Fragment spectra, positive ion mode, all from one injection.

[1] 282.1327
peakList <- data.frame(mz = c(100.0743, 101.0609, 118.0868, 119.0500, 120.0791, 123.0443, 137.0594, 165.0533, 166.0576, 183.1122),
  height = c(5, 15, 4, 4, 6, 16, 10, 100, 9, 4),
  annotation = c("C5H10NO+", NA, "C5H12NO2+", NA, "C8H10N+", "C7H7O2+", "C8H9O2+", "C9H9O3+", NA, NA))
Call: Composition C14H20NO5+; not identified further. Elutes at 1.0 min.

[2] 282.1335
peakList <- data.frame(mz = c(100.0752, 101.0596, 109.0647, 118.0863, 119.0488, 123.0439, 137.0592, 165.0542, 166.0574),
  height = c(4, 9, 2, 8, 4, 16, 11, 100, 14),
  annotation = c("C5H10NO+", "C5H9O2+", NA, "C5H12NO2+", "C8H7O+", "C7H7O2+", "C8H9O2+", "C9H9O3+", NA))
Call: Composition C14H20NO5+; not identified further. Elutes at 1.5 min.

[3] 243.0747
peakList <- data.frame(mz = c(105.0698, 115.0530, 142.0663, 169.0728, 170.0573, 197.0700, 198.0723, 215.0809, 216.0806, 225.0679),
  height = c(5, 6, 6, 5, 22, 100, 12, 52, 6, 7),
  annotation = c(NA, "C9H7+", NA, NA, NA, "C12H9N2O+ (loss of CH2O2)", NA, "C12H11N2O2+ (loss of CO)", NA, NA))
Call: Likely formula C13H10N2O3 ([M+H]+, ion C13H11N2O3+). Elutes at 2.5 min.
Possible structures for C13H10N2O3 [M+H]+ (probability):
Cc1nc(C(=O)O)cc2c1[nH]c1ccc(O)cc12 (in silico), p=0.08
5-(6-hydroxy-1H-indol-3-yl)-1H-pyrrole-2-carboxylic acid, O=C(O)c1ccc(-c2c[nH]c3cc(O)ccc23)[nH]1, p=0.04
Cc1nc(C(=O)O)cc2c1[nH]c1cc(O)ccc12 (in silico), p=0.03
5-(4-hydroxy-1H-indol-3-yl)-1H-pyrrole-2-carboxylic acid, O=C(O)c1ccc(-c2c[nH]c3cccc(O)c23)[nH]1, p=0.03
other, p=0.82

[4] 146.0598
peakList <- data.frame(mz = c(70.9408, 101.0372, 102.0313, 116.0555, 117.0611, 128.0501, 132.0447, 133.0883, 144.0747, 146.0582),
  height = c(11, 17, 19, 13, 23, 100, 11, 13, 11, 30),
  annotation = c(NA, "C8H5+ (loss of CH3NO)", NA, NA, NA, "C9H6N+ (loss of H2O)", "C8H6NO+ (loss of CH2)", NA, NA, "C9H8NO+ (precursor)"))
Call: Composition C9H8NO+; not identified further. Elutes at 3.0 min.

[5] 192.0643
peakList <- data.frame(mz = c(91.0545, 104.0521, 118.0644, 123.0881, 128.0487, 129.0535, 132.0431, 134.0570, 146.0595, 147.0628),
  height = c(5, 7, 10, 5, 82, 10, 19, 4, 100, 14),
  annotation = c("C7H7+", NA, "C8H8N+ (loss of C2H2O3)", NA, "C9H6N+ (loss of CH2O2 + H2O)", NA, "C8H6NO+ (loss of C2H4O2)", NA, "C9H8NO+ (loss of CH2O2)", NA))
Call: Formula C10H9NO3, ion [M+H]+. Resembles (2-oxo-2,3-dihydro-1H-indol-3-yl)acetic acid (OC(=O)CC1C(O)=Nc2ccccc21) but not peak for peak; possibly an isomer. Alternative with the same formula: 2-oxo-1,2,3,4-tetrahydroquinoline-4-carboxylic acid (O=C1CC(C(=O)O)c2ccccc2N1). Class: Organoheterocyclic compounds / Indoles and derivatives. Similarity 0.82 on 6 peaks. Elutes at 3.1 min.

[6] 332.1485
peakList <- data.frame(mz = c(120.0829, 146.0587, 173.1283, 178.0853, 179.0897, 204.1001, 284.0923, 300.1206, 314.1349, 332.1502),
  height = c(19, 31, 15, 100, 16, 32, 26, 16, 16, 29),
  annotation = c(NA, "C9H8NO+", NA, "C10H12NO2+", NA, "C12H14NO2+", "C16H14NO4+ (loss of C2H8O)", "C17H18NO4+ (loss of CH4O)", "C18H20NO4+ (loss of H2O)", "C18H22NO5+ (precursor)"))
Call: Likely formula C18H21NO5 ([M+H]+, ion C18H22NO5+). Elutes at 3.5 min.

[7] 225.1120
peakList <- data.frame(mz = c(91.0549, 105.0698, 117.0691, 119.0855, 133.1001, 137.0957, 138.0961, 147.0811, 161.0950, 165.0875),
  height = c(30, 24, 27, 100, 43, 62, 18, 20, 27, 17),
  annotation = c("C7H7+", "C8H9+", "C9H9+", "C9H11+", "C10H13+ (loss of C2H4O4)", "C9H13O+ (loss of C3H4O3)", NA, "C10H11O+ (loss of C2H6O3)", "C11H13O+ (loss of CH2O2 + H2O)", NA))
Call: Composition C12H17O4+; not identified further. Elutes at 3.6 min.

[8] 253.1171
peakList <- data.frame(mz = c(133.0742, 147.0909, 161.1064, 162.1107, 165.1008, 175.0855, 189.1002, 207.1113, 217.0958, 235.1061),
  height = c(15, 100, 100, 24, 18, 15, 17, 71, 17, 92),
  annotation = c("C8H9N2+", "C9H11N2+", "C10H13N2+ (loss of C2H4O4)", NA, "C9H13N2O+ (loss of C3H4O3)", "C10H11N2O+ (loss of C2H6O3)", "C11H13N2O+ (loss of CH2O2 + H2O)", "C11H15N2O2+ (loss of CH2O2)", "C12H13N2O2+ (loss of 2 H2O)", "C12H15N2O3+ (loss of H2O)"))
Call: Likely formula C12H16N2O4 ([M+H]+, ion C12H17N2O4+). Class: Diazines. Elutes at 3.7 min.
Possible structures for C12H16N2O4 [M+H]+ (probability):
3-ethyl-2,5-pyrazinedipropanoic acid, CCc1nc(CCC(=O)O)cnc1CCC(=O)O, p=0.43
Cc1nc(CCC(=O)O)c(C)nc1CCC(=O)O, p=0.11
O=C(O)CCCc1cnc(CCCC(=O)O)cn1 (in silico), p=0.03
other, p=0.43

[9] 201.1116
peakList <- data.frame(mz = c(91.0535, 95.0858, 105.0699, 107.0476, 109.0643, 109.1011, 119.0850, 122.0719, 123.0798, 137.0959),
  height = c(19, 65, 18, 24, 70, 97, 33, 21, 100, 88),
  annotation = c("C7H7+", "C7H11+", "C8H9+ (loss of C2H8O4)", "C7H7O+ (loss of C3H10O3)", "C7H9O+ (loss of C3H8O3)", "C8H13+ (loss of C2H4O4)", "C9H11+ (loss of CH6O4)", NA, "C8H11O+ (loss of C2H6O3)", "C9H13O+ (loss of CH2O2 + H2O)"))
Call: Likely formula C10H16O4 ([M+H]+, ion C10H17O4+). Elutes at 3.8 min.

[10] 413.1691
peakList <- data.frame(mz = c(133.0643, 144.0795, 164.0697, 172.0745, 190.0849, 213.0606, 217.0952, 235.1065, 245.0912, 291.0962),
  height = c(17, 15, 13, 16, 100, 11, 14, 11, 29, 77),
  annotation = c("C9H9O+", "C10H10N+", "C9H10NO2+", "C11H10NO+", "C11H12NO2+", NA, "C12H13N2O2+", "C12H15N2O3+", "C13H13N2O3+", "C14H15N2O5+"))
Call: Likely formula C22H24N2O6 ([M+H]+, ion C22H25N2O6+). Class: Carboxylic acids and derivatives. Elutes at 3.8 min.
Possible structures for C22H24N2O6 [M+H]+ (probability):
O=C(O)CN1C(=O)C(NC(CC(O)c2ccccc2)C(=O)O)CCc2ccccc21 (in silico), p=0.21
other, p=0.79

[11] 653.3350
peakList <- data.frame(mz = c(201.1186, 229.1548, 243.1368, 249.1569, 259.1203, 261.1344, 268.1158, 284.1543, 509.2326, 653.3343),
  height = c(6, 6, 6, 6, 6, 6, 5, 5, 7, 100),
  annotation = c(NA, NA, NA, NA, NA, NA, "C9H14N7O3+", "C17H19FN3+", NA, "C36H42FN8O3+ (precursor)"))
Call: Formula only (level 4): C36H41FN8O3, [M+H]+. Elutes at 4.1 min.

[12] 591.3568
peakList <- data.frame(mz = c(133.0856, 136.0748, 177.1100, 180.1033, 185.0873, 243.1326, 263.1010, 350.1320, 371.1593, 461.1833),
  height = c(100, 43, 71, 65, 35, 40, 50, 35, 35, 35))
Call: Not annotated. Elutes at 4.1 min.

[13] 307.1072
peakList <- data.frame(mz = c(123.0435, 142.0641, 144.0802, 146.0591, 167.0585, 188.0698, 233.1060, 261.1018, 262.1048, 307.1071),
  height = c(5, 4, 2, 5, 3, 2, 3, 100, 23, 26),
  annotation = c("C7H7O2+", "C10H8N+", NA, "C9H8NO+", NA, NA, NA, "C17H13N2O+ (loss of CH2O2)", NA, "C18H15N2O3+ (precursor)"))
Call: Likely formula C18H14N2O3 ([M+H]+, ion C18H15N2O3+). Elutes at 4.2 min.

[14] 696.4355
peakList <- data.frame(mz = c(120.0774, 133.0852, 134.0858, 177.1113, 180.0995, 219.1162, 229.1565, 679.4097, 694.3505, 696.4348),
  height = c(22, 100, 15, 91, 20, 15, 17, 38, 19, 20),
  annotation = c(NA, "C6H13O3+ from *CCOCCOCCO", NA, "C8H17O4+ from *CCOCCOCCOCCO", NA, "C17H15+", "C16H21O+", "C30H63O16+ (loss of NH3)", NA, "C30H66NO16+ (precursor)"))
Call: [M+NH4]+ of C30H62O16: HO-PEG15-OH, OCCOCCOCCOCCOCCOCCOCCOCCOCCOCCOCCOCCOCCOCCOCCO. Elutes at 4.3 min.
Possible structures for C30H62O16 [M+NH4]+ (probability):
HO-PEG15-OH, OCCOCCOCCOCCOCCOCCOCCOCCOCCOCCOCCOCCOCCOCCOCCO, p=0.95
other, p=0.05

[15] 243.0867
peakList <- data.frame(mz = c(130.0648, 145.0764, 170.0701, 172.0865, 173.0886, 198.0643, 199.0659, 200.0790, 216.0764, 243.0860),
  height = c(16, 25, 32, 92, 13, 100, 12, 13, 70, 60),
  annotation = c("C9H8N+", "C9H9N2+ (loss of C3H2N2O2)", "C10H8N3+ (loss of C2H3NO2)", "C10H10N3+ (loss of C2HNO2)", NA, "C11H8N3O+ (loss of CH3NO)", NA, NA, "C11H10N3O2+ (loss of HCN)", "C12H11N4O2+ (precursor)"))
Call: [M+H]+, C12H10N4O2, c1(C)cc2nc3c(O)nc(O)nc3nc2cc1C, lumichrome [level 2]. Belongs to Organoheterocyclic compounds / Pteridines and derivatives. Elutes at 4.3 min.

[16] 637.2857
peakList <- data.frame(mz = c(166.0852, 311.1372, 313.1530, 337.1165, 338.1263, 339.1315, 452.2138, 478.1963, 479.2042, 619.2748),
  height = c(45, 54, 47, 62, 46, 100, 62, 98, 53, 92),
  annotation = c("C9H12NO2+", "C18H19N2O3+", "C18H21N2O3+", "C19H17N2O4+", "C22H16N3O+", "C19H19N2O4+", NA, NA, NA, "C33H39N4O8+ (loss of H2O)"))
Call: Likely formula C33H40N4O9 ([M+H]+, ion C33H41N4O9+). Elutes at 4.3 min.
Possible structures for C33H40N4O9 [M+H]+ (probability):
CC1=C(CCC(=O)O)C(=Cc2[nH]c(CC3NC(=O)C(C(O)CO)=C3C)c(C)c2CCC(=O)O)N=C1C=C1NC(=O)C(C)=C1CCO (in silico), p=0.06
Cc1c(C=O)[nH]c(Cc2[nH]c3c(c2C)C(=O)C(C(=O)O)C3c2[nH]c(CC3NC(=O)C(CO)C3C)c(C)c2CCC(=O)O)c1CCO (in silico), p=0.04
other, p=0.90

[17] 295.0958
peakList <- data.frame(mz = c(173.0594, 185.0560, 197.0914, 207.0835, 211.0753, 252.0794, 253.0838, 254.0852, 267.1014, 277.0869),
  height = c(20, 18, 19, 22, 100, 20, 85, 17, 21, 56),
  annotation = c("C11H9O2+", NA, NA, NA, "C14H11O2+ (loss of C4H4O2)", NA, "C16H13O3+ (loss of C2H2O)", NA, "C17H15O3+ (loss of CO)", "C18H13O3+ (loss of H2O)"))
Call: Composition C18H15O4+; not identified further. Elutes at 4.4 min.

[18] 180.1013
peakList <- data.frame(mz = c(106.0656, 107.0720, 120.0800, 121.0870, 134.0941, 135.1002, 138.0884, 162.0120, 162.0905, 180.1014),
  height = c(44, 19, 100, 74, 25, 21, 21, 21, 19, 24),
  annotation = c("C7H8N+ (loss of C3H6O2)", NA, "C8H10N+ (loss of C2H4O2)", NA, NA, NA, NA, NA, "C10H12NO+ (loss of H2O)", "C10H14NO2+ (precursor)"))
Call: Likely formula C10H13NO2 ([M+H]+, ion C10H14NO2+). Elutes at 4.4 min.

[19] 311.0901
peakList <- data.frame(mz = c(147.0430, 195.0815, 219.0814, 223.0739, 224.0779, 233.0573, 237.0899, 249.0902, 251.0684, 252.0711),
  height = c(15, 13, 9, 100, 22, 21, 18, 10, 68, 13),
  annotation = c("C9H7O2+", NA, NA, "C15H11O2+ (loss of C3H4O3)", NA, "C16H9O2+ (loss of C2H6O3)", "C16H13O2+ (loss of C2H2O3)", "C17H13O2+ (loss of CH2O3)", "C16H11O3+ (loss of C2H4O2)", NA))
Call: Composition C18H15O5+; not identified further. Elutes at 4.6 min.

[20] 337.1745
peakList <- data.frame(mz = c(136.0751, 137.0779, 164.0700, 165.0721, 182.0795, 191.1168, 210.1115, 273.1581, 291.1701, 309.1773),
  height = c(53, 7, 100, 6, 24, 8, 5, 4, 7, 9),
  annotation = c("C8H10NO+", NA, "C9H10NO2+", NA, "C9H12NO3+", "C11H15N2O+", "C11H16NO3+", "C16H21N2O2+ (loss of CH2O2 + H2O)", "C16H23N2O3+ (loss of CH2O2)", "C16H25N2O4+ (loss of CO)"))
Call: Composition C17H25N2O5+; not identified further. Elutes at 4.7 min.

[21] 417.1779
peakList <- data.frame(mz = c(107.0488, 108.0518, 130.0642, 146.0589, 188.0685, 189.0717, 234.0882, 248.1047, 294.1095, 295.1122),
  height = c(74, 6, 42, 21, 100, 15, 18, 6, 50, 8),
  annotation = c("C7H7O+", NA, "C9H8N+", "C9H8NO+", "C11H10NO2+", NA, NA, "C17H14NO+", "C18H16NO3+", NA))
Call: Likely formula C25H24N2O4 ([M+H]+, ion C25H25N2O4+). Elutes at 5.0 min.

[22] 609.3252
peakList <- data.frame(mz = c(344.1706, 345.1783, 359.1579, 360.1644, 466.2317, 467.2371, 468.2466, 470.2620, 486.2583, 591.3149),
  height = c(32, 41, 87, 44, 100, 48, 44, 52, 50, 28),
  annotation = c("C16H26NO7+", "C19H25N2O4+", "C19H23N2O5+", NA, "C26H32N3O5+", NA, "C26H34N3O5+", "C26H36N3O5+", NA, "C33H43N4O6+ (loss of H2O)"))
Call: Likely formula C33H44N4O7 ([M+H]+, ion C33H45N4O7+). Elutes at 5.1 min.

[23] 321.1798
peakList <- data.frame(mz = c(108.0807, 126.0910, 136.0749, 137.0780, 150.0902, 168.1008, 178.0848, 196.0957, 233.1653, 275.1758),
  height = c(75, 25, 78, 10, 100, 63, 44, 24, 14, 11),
  annotation = c("C7H10N+", "C7H12NO+", "C8H10NO+", NA, "C9H12NO+", "C9H14NO2+", "C10H12NO2+", "C10H14NO3+", "C14H21N2O+ (loss of C3H4O3)", "C16H23N2O2+ (loss of CH2O2)"))
Call: Likely formula C17H24N2O4 ([M+H]+, ion C17H25N2O4+). Elutes at 5.1 min.

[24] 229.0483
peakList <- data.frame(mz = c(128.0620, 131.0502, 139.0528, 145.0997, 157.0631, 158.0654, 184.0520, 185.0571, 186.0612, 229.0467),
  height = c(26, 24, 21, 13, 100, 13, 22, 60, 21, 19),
  annotation = c(NA, NA, "C11H7+ (loss of C2H2O4)", NA, "C11H9O+ (loss of C2O3)", NA, NA, NA, NA, "C13H9O4+ (precursor)"))
Call: Composition C13H9O4+; not identified further. Elutes at 5.1 min.
Possible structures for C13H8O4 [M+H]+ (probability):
Urolithin, O=c1oc2cc(O)ccc2c2ccc(O)cc12, p=0.26
4-methylpyrano[2,3-f]chromene-2,10-dione, Cc1cc(=O)oc2c1ccc1occc(=O)c12, p=0.09
other, p=0.65

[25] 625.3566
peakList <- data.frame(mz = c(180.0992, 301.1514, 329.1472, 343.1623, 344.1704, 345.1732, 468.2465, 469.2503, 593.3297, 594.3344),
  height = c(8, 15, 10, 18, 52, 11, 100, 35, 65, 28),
  annotation = c(NA, NA, "C18H21N2O4+", NA, "C16H26NO7+", NA, "C26H34N3O5+", NA, "C33H45N4O6+ (loss of CH4O)", NA))
Call: Likely formula C34H48N4O7 ([M+H]+, ion C34H49N4O7+). Class: Tetrapyrroles and derivatives. Elutes at 5.3 min.

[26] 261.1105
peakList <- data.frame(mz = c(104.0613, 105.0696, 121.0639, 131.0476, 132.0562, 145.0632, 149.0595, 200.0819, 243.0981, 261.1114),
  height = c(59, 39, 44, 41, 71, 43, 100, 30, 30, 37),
  annotation = c(NA, "C8H9+", "C8H9O+", "C9H7O+", NA, "C10H9O+", "C9H9O2+", NA, NA, "C15H17O4+ (precursor)"))
Call: Composition C15H17O4+; not identified further. Elutes at 5.4 min.

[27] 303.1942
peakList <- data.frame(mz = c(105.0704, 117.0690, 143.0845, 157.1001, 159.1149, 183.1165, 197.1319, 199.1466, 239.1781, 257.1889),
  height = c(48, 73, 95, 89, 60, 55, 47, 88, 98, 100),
  annotation = c("C8H9+", "C9H9+", "C11H11+", "C12H13+", "C12H15+", "C14H15+", "C15H17+", "C15H19+", "C18H23+ (loss of CH2O2 + H2O)", "C18H25O+ (loss of CH2O2)"))
Call: Composition C19H27O3+; not identified further. Elutes at 5.5 min.

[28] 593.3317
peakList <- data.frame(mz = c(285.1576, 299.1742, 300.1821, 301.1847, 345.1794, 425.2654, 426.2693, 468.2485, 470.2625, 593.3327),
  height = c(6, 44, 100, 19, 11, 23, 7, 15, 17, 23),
  annotation = c("C17H21N2O2+", "C18H23N2O2+", NA, NA, "C19H25N2O4+", NA, NA, NA, "C26H36N3O5+", "C33H45N4O6+ (precursor)"))
Call: Likely formula C33H44N4O6 ([M+H]+, ion C33H45N4O6+). Class: Tetrapyrroles and derivatives. Elutes at 5.7 min.
Possible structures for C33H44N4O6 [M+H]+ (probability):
Urobilinogen, CCC1=C(C)C(Cc2[nH]c(Cc3[nH]c(CC4NC(=O)C(C)=C4CC)c(C)c3CCC(=O)O)c(CCC(=O)O)c2C)NC1=O, p=0.49
CCC=C(C)C(Cc1[nH]c(C=C2N=C(CC3NC(=O)C(C)=C3CC)C(C)=C2CCC(=O)O)c(CCC(=O)O)c1C)NC=O, p=0.04
other, p=0.47

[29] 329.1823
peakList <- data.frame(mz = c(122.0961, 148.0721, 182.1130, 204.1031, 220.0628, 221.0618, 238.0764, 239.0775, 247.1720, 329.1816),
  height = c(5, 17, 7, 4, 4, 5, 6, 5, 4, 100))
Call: No annotation. Elutes at 5.7 min.

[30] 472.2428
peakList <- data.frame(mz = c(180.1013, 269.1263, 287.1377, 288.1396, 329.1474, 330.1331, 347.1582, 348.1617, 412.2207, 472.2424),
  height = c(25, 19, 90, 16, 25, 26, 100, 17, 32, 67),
  annotation = c("C10H14NO2+", "C16H17N2O2+", "C16H19N2O3+", NA, "C18H21N2O4+", "C18H20NO5+", "C18H23N2O5+", NA, "C23H30N3O4+ (loss of C2H4O2)", "C25H34N3O6+ (precursor)"))
Call: Likely formula C25H33N3O6 ([M+H]+, ion C25H34N3O6+). Elutes at 5.8 min.

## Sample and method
The study covers: Homo sapiens, Rattus norvegicus
Mass spectrometer: maXis
Preparation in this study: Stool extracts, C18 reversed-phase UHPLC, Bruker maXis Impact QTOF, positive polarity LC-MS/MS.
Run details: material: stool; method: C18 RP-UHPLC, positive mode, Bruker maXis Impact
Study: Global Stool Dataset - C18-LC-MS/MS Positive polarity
